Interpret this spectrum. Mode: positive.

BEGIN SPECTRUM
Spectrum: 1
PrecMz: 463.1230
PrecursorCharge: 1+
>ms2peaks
[153.018, 100] [C7H5O4+]
[275.091, 32] [C15H15O5+]
[293.102, 13] [C15H17O6+]
[247.097, 8] [C14H15O4+]
[79.018, 8] [C5H3O+]
[143.034, 8] [C6H7O4+]
[217.050, 5] [C12H9O4+]
[189.054, 4] [C11H9O3+]
[221.081, 4] [C12H13O4+]
END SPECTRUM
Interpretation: Composition C22H23O11+; not identified further. Collision energy 27.5.

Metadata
Species named by the depositors: Callistemon rigidus
Mass spectrometer: Q Exactive
Study: Reference metabolome of Callistemon rigidus, several tissues, redundant spectra removed
